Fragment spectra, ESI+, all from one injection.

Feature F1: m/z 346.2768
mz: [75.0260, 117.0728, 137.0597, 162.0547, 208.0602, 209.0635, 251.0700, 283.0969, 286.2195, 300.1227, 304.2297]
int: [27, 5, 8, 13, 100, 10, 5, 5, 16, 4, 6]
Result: Unassigned. Retention time: 280 s.

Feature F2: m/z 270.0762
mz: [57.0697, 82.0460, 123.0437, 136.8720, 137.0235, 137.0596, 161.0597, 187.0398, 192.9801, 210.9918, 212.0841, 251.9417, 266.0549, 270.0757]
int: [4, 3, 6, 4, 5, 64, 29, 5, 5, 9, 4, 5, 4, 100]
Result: Level 4: C15H11NO4 | [M+H]+. Retention time: 282 s.
Annotated peaks: 270.0757 C15H12NO4+ precursor; 187.0398 C11H7O3+ (loss of C4H5NO); 161.0597 C10H9O2+ (loss of C5H3NO2); 137.0235 C7H5O3+ (loss of C8H7NO); 123.0437 C7H7O2+ (loss of C8H5NO2)

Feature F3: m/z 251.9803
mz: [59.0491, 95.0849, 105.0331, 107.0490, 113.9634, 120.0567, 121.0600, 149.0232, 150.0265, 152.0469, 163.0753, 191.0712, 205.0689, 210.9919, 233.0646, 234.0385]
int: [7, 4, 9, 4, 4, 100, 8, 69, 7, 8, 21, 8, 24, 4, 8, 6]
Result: No annotation. Retention time: 283 s.

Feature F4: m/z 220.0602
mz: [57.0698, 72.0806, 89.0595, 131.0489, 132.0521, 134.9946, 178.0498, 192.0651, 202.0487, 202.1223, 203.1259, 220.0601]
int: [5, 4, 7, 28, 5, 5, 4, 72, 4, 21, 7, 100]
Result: Likely formula C11H9NO4 ([M+H]+, ion C11H10NO4+). Retention time: 287 s.
Annotated peaks: 220.0601 C11H10NO4+ precursor; 202.0487 C11H8NO3+ (loss of H2O); 192.0651 C10H10NO3+ (loss of CO); 178.0498 C9H8NO3+ (loss of C2H2O); 131.0489 C9H7O+ (loss of C2H3NO3)
Candidates for C11H9NO4 [M+H]+, with the chance of each: 4-hydroxy-8-methoxyquinoline-2-carboxylic acid, COc1cccc2c(O)cc(C(=O)O)nc12, p=12%; other, p=88%

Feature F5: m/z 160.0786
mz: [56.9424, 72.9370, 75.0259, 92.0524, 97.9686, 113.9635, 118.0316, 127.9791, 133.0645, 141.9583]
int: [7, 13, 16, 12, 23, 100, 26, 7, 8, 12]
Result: No confident match or formula. Retention time: 289 s.

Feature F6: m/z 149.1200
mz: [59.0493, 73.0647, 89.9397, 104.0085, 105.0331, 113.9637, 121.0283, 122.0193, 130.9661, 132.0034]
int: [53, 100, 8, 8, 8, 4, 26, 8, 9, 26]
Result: Not annotated. Retention time: 293 s.

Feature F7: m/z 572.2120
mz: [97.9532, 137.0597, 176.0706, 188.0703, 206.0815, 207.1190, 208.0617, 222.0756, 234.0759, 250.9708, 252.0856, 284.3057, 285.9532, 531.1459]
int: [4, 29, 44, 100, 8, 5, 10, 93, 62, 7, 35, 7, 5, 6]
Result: Unknown. Retention time: 295 s.

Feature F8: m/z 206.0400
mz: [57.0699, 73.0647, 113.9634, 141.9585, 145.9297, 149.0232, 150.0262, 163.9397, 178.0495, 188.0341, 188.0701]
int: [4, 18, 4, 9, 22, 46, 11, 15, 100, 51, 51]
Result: Unassigned. Retention time: 307 s.

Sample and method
Listed for the study as a whole: Bacteria, Fungi
MS platform: Q Exactive Plus
Preparation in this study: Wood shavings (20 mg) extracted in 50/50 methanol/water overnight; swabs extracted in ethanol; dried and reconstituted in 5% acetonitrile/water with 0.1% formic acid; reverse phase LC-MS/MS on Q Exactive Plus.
This injection: method: reverse phase LC-MS/MS, Q Exactive Plus; material: wood shavings extract; extract: 50% methanol soak
Study: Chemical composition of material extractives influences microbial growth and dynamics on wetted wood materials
